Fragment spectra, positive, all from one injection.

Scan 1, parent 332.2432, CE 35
over 25% at m/z 255.1589 [C14H23O4+ (loss of C3H11NO)].
up to 25% at m/z 308.8984,308.8690,304.9530,264.9605,256.1622,153.1271 [C10H17O+],135.1166 [C10H15+].
Composition C17H34NO5+; not identified further.

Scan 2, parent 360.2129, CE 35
over 25% at m/z 342.2020 [C16H28N3O5+ (loss of H2O)],229.1180 [C10H17N2O4+],201.1231 [C9H17N2O3+].
up to 25% at m/z 343.2090,343.1653,341.3048,325.1998,324.1933,319.1948,315.1334,307.1908,289.1794,230.1213,164.9202.
C16H30N3O6+; most likely C16H29N3O6 as [M+H]+. No structure assigned.

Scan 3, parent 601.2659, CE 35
over 25% at m/z 411.1544 [C22H23N2O6+],393.1438 [C22H21N2O5+],301.1539 [C17H21N2O3+],301.1178 [C16H17N2O4+],255.1122 [C15H15N2O2+],224.1064 [C15H14NO+].
up to 25% at m/z 583.2540,567.2135,557.2253,513.1995,466.1972 [C25H28N3O6+],420.1913 [C24H26N3O4+],412.1572,394.1478,375.1335 [C22H19N2O4+],365.1486 [C21H21N2O4+],347.1386,313.1542,302.1574,302.1218,300.1462 [C17H20N2O3+•],299.1384 [C17H19N2O3+],285.1223,284.1277 [C17H18NO3+],283.1070 [C16H15N2O3+],266.1171,257.1282,256.1157,241.0963,238.1221,227.1173,191.1173 [C11H15N2O+].
C33H37N4O7+; most likely C33H36N4O7 as [M+H]+. No structure assigned.

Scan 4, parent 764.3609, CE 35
over 25% at m/z 746.3495 [C38H48N7O9+ (loss of H2O)],667.3079 [C33H43N6O9+ (loss of C5H7NO)],502.2291 [C24H32N5O7+],484.2186,415.1972.
up to 25% at m/z 747.3530,734.3498 [C37H48N7O9+ (loss of CH2O)],728.3385,677.2923,668.3110,661.2969,649.2974 [C33H41N6O8+],618.2946,617.2927 [C29H41N6O9+],599.2817 [C29H39N6O8+],581.2718,536.2496,503.2319,485.2213,474.2342,472.2183,456.2238,433.2078,416.1997,406.1793,405.1764,387.2022,387.1664 [C19H23N4O5+],377.1819 [C18H25N4O5+],350.1706 [C17H24N3O5+],337.1498,332.1603,318.1448 [C16H20N3O4+],290.1494 [C15H20N3O3+],268.1290 [C12H18N3O4+],263.1388 [C14H19N2O3+].
C38H50N7O10+; most likely C38H49N7O10 as [M+H]+. No structure assigned.

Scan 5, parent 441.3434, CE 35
over 25% at m/z 424.3159 [C23H42N3O4+ (loss of NH3)],423.3325 [C23H43N4O3+ (loss of H2O)],354.2383 [C18H32N3O4+ (loss of C5H13N)].
up to 25% at m/z 425.3196,355.2416,338.2152,337.2117,336.2277,314.2799 [C17H36N3O2+],297.2534 [C17H33N2O2+],244.2018 [C12H26N3O2+],227.1753,210.1488,198.1488 [C11H20NO2+].
C23H45N4O4+; most likely C23H44N4O4 as [M+H]+. No structure assigned.

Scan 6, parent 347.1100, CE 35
over 25% at m/z 199.0940 [C8H16NaO4+].
up to 25% at m/z 329.1735,329.0994 [C16H18NaO6+ (loss of H2O)],259.0575 [C12H12NaO5+ (loss of C4H8O2)],200.0973,189.0159 [C8H6NaO4+],181.0834,159.1015.
C16H20NaO7+; most likely C16H20O7 as [M+Na]+. No structure assigned.

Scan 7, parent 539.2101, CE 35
over 25% at m/z 453.1734 [C20H30NaO10+ (loss of C4H6O2)],367.1368 [C16H24NaO8+],281.0996 [C12H18NaO6+].
up to 25% at m/z 454.1755,368.1387,282.1026,195.0629 [C8H12NaO4+].
Composition C24H36NaO12+; not identified further.

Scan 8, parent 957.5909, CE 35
over 25% at m/z 490.2893 [C22H46NNaO7P+],431.2158.
up to 25% at m/z 571.4068,491.2925,482.3231,432.2190.
Composition C44H92N2NaO14P2+; not identified further.

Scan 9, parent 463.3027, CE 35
over 25% at m/z 463.3026 [C25H44NaO6+ precursor],377.1929 [C19H30NaO6+ (loss of C6H14)],337.1614 [C16H26NaO6+].
up to 25% at m/z 447.2583,445.3300,445.2929 [C25H42NaO5+ (loss of H2O)],419.2228,391.2089,378.1984,339.2677 [C24H35O+],338.1646,243.1193,215.0879,199.0930,184.0721,171.0616.
C25H44NaO6+; most likely C25H44O6 as [M+Na]+. No structure assigned. Class: Benzene and substituted derivatives.
Chance of each structure for C25H44O6 [M+Na]+: CCCCCCC(C)(C)c1ccc(OCCOCCOCCOCCOCCO)cc1 0.28 | CCC(C)(CC(C)(C)C)c1ccc(OCCOCCOCCOCCOCCO)cc1 (in silico) 0.04 | not listed 0.68

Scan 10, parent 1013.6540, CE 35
over 25% at m/z 518.3210 [C24H50NNaO7P+],459.2475.
up to 25% at m/z 519.3240,510.3548,460.2507.
Composition C48H100N2NaO14P2+; not identified further. Class: Glycerophospholipids.

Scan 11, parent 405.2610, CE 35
over 25% at m/z 293.1356 [C14H22NaO5+].
up to 25% at m/z 405.2608 [C22H38NaO5+ precursor],334.1743,333.1671,294.1391,292.1277,199.0937,184.0729,171.0624 [C6H12NaO4+],155.0674 [C6H12NaO3+].
C22H38NaO5+; most likely C22H38O5 as [M+Na]+. No structure assigned. Class: Benzene and substituted derivatives.
Chance of each structure for C22H38O5 [M+Na]+: Triton X-45(n=4), CC(C)(C)CC(C)(C)c1ccc(OCCOCCOCCOCCO)cc1 0.43 | not listed 0.57

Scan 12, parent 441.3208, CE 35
over 25% at m/z 315.1798 [C16H27O6+].
up to 25% at m/z 335.2577,316.1829,291.2314 [C19H31O2+],271.1536,209.1167 [C12H17O3+],165.0904 [C10H13O2+],133.0853.
C25H45O6+; most likely C25H44O6 as [M+H]+. No structure assigned. Class: Benzene and substituted derivatives.
Chance of each structure for C25H44O6 [M+H]+: CCCCCCC(C)(C)c1ccc(OCCOCCOCCOCCOCCO)cc1 0.34 | CCCCCCCCCc1ccc(OCCOCCOCCOCCOCCO)cc1 0.18 | not listed 0.48

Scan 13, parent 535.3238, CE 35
over 25% at m/z 535.3228 [C28H48NaO8+ precursor],489.3182 [C27H46NaO6+ (loss of CH2O2)],449.2139 [C22H34NaO8+ (loss of C6H14)],409.1826 [C19H30NaO8+].
up to 25% at m/z 517.3582,507.3292,491.2859,463.2300 [C23H36NaO8+ (loss of C5H12)],450.2195,410.1853,363.1770,315.1406 [C13H24NaO7+],287.1093 [C11H20NaO7+],271.1506 [C12H24NaO5+],271.1144 [C11H20NaO6+],243.1193,243.0831,227.1244 [C10H20NaO4+],227.0880,209.1161,199.0566,183.0616,177.1110,169.0460,165.0899.
C28H48NaO8+; most likely C28H48O8 as [M+Na]+. No structure assigned. Class: Benzene and substituted derivatives.

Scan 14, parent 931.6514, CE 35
over 25% at m/z 466.3292 [C23H49NO6P+].
up to 25% at m/z 716.5942,467.3323,448.3186 [C23H47NO5P+],312.3262 [C20H42NO+],294.3157 [C20H40N+].
Composition C46H97N2O12P2+; not identified further.

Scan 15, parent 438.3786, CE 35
over 25% at m/z 421.3519 [C23H49O6+ (loss of NH3)],239.1487 [C10H23O6+].
up to 25% at m/z 422.3553,395.3152,383.1405,327.0780,240.1521.
C23H52NO6+; most likely C23H48O6 as [M+NH4]+. No structure assigned. Class: Organooxygen compounds.
Chance of each structure for C23H48O6 [M+NH4]+: 2-[2-[2-[2-(2-tridecoxyethoxy)ethoxy]ethoxy]ethoxy]ethanol, CCCCCCCCCCCCCOCCOCCOCCOCCOCCO 0.43 | not listed 0.57

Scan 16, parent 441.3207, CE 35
over 25% at m/z 315.1795 [C16H27O6+].
up to 25% at m/z 335.2575,316.1827,291.2311 [C19H31O2+],271.1533,209.1163 [C12H17O3+],165.0899.
C25H45O6+; most likely C25H44O6 as [M+H]+. No structure assigned. Class: Benzene and substituted derivatives.
Chance of each structure for C25H44O6 [M+H]+: CCCCCCC(C)(C)c1ccc(OCCOCCOCCOCCOCCO)cc1 0.34 | CCCCCCCCCc1ccc(OCCOCCOCCOCCOCCO)cc1 0.18 | not listed 0.48

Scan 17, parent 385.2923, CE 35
over 25% at m/z 385.2914 [C20H42NaO5+ precursor],217.1044 [C8H18NaO5+].
up to 25% at m/z 369.2113,367.3355,367.3000,367.2633,367.1943,339.3442,338.3410,299.1846,227.1272,184.0729,175.0957,145.1006,133.0855.
C20H42NaO5+; most likely C20H42O5 as [M+Na]+. No structure assigned.
Chance of each structure for C20H42O5 [M+Na]+: 3,6,9,12-Tetraoxatetracosan-1-ol, CCCCCCCCCCCCOCCOCCOCCOCCO 0.08 | 2-[2-[2-(2-dodecan-2-yloxyethoxy)ethoxy]ethoxy]ethanol, CCCCCCCCCCC(C)OCCOCCOCCOCCO 0.07 | not listed 0.85

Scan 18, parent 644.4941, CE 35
over 25% at m/z 459.2791 [C20H43O11+].
up to 25% at m/z 627.4665 [C32H67O11+ (loss of NH3)],626.6259,460.2825,415.2530 [C18H39O10+],371.2268,353.2159,309.1898,265.1633,221.1371.
C32H70NO11+; most likely C32H66O11 as [M+NH4]+. No structure assigned.
Chance of each structure for C32H66O11 [M+NH4]+: CC(C)CC(C)CC(CC(C)C)OCCOCCOCCOCCOCCOCCOCCOCCOCCOCCO 0.08 | CCCCCCCCCCC(C)OCCOCCOCCOCCOCCOCCOCCOCCOCCOCCO (in silico) 0.05 | CCCCCCCCCCCCOCCOCCOCCOCCOCCOCCOCCOCCOCCOCCO 0.05 | not listed 0.82

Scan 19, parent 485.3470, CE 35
over 25% at m/z 359.2059 [C18H31O7+].
up to 25% at m/z 464.2402,441.3207 [C25H45O6+ (loss of C2H4O)],360.2091,335.2574 [C21H35O3+],315.1796 [C16H27O6+],292.2345,291.2312 [C19H31O2+],271.1532 [C14H23O5+],247.2049,209.1164 [C12H17O3+],177.1112,165.0901 [C10H13O2+].
C27H49O7+; most likely C27H48O7 as [M+H]+. No structure assigned.
Chance of each structure for C27H48O7 [M+H]+: CCCCCCC(C)(C)c1ccc(OCCOCCOCCOCCOCCOCCO)cc1 0.51 | CCCCCCCCCc1ccc(OCCOCCOCCOCCOCCOCCO)cc1 0.04 | not listed 0.45
